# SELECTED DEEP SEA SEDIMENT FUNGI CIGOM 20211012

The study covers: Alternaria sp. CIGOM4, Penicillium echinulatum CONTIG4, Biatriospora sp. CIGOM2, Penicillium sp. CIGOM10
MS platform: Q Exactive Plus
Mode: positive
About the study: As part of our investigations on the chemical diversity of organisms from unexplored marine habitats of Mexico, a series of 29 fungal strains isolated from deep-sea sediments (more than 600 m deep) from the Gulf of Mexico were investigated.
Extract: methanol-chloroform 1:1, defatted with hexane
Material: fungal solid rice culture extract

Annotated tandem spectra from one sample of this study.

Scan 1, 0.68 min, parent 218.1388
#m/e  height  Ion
58.0655  40  C3H8N+ loss of C7H12O4
60.0447  36  C2H6NO+ loss of C8H14O3
70.0653  706  C4H8N+ loss of C6H12O4
71.0492  62  C4H7O+ loss of C6H13NO3
71.0685  42
72.0810  57  C4H10N+ loss of C6H10O4
73.0285  362  C3H5O2+ loss of C7H15NO2
84.9597  55
86.0601  81  C4H8NO+ loss of C6H12O3
87.0442  682  C4H7O2+ loss of C6H13NO2
89.0598  44  C4H9O2+ loss of C6H11NO2
94.0654  59  C6H8N+ loss of C4H12O4
95.0492  61  C6H7O+ loss of C4H13NO3
97.0649  58  C6H9O+ loss of C4H11NO3
98.0600  38  C5H8NO+ loss of C5H12O3
99.0440  48  C5H7O2+ loss of C5H13NO2
104.0707  102  C4H10NO2+ loss of C6H10O2
109.0649  187  C7H9O+ loss of C3H11NO3
112.0758  53  C6H10NO+ loss of C4H10O3
113.0596  89  C6H9O2+ loss of C4H11NO2
115.0755  292  C6H11O2+ loss of C4H9NO2
128.9507  55
130.0864  147  C6H12NO2+ loss of C4H8O2
132.1020  443  C6H14NO2+ loss of C4H6O2
139.0755  141  C8H11O2+ loss of C2H9NO2
141.0909  152  C8H13O2+ loss of C2H7NO2
153.9372  52
156.1020  249  C8H14NO2+ loss of C2H6O2
158.0602  98
158.1176  169  C8H16NO2+ loss of C2H4O2
174.1126  600  C8H16NO3+ loss of C2H4O
175.1163  41
176.9723  76
200.1277  58  C10H18NO3+ loss of H2O
216.1227  203
218.1387  1000  C10H20NO4+ precursor
The ion is C10H20NO4+.

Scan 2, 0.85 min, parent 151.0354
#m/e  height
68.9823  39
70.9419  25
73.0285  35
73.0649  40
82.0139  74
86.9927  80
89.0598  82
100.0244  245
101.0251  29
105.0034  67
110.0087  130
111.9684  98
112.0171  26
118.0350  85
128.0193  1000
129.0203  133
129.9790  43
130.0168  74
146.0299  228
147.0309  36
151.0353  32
Unknown.

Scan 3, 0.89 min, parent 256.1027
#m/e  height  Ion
70.0652  22
73.0285  1000  C3H5O2+ loss of C5H13NO6
75.0441  49  C3H7O2+ loss of C5H11NO6
84.9597  29
87.0441  81  C4H7O2+ loss of C4H11NO6
89.0597  70  C4H9O2+ loss of C4H9NO6
103.0388  62  C4H7O3+ loss of C4H11NO5
113.0598  69  C6H9O2+ loss of C2H9NO6
117.0547  25
128.0706  30
133.0858  64  C6H13O3+ loss of C2H5NO5
136.0605  329
139.0727  104
149.0447  63  C5H9O5+ loss of C3H9NO3
155.9750  63
232.9250  27
250.9365  53
The ion is C8H18NO8+.

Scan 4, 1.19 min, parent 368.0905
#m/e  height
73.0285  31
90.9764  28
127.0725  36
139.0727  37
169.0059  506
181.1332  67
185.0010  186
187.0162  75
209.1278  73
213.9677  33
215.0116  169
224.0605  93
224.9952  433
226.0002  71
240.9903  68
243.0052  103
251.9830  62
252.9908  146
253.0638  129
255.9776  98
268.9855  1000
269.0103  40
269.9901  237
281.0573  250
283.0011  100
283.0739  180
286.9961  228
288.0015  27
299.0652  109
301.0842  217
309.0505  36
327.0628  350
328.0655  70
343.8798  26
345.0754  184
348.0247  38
No annotation.

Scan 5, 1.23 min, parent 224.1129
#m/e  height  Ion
70.0653  31
73.0285  1000  C3H5O2+ loss of C5H13NO4
74.0318  30
84.0809  39
86.0602  28
89.0597  24
112.0758  154
113.9638  86
131.9742  23
140.0708  79
141.9587  94
151.0966  23
151.1229  26
155.9747  139
156.9834  99
158.0812  37
159.9692  106
161.9696  27
174.9937  33
177.9566  95
179.1180  23
197.1286  49
200.9724  160
201.9731  28
C8H18NO6+; most likely C8H14O6 as [M+NH4]+. No structure assigned.
Ranked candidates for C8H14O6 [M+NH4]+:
  18% 2-[2-(2-formyloxyethoxy)ethoxy]ethyl formate, O=COCCOCCOCCOC=O
  7% 2-[2-(1,3-dioxolan-2-yloxy)ethoxy]-1,3-dioxolane, C1COC(OCCOC2OCCO2)O1
  75% other

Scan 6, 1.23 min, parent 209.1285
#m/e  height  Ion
70.0653  435  C4H8N+ loss of C7H9NO2
73.0285  145  C3H5O2+ loss of C8H12N2
84.0809  35
84.9598  153
98.0601  99  C5H8NO+ loss of C6H9NO
124.1123  21
125.0710  123  C6H9N2O+ loss of C5H8O
125.9864  55
126.0549  29
139.0865  48  C7H11N2O+ loss of C4H6O
143.9968  45
153.1387  198  C9H17N2+ loss of C2O2
165.1023  24
167.0811  24
181.1005  27
181.1335  1000  C10H17N2O+ loss of CO
182.1372  105
183.1128  75  C9H15N2O2+ loss of C2H2
209.1286  411  C11H17N2O2+ precursor
The ion is C11H17N2O2+.

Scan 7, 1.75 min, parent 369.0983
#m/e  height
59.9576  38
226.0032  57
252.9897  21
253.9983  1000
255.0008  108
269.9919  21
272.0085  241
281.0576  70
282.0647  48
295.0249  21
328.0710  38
No annotation.

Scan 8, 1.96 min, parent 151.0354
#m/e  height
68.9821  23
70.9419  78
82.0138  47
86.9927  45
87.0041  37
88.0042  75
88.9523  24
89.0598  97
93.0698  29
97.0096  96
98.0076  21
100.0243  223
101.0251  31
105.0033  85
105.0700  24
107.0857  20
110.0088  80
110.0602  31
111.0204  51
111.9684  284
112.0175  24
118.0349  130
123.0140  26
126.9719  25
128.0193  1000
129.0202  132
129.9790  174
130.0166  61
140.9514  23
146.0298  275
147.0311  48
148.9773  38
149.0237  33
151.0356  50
Unknown.
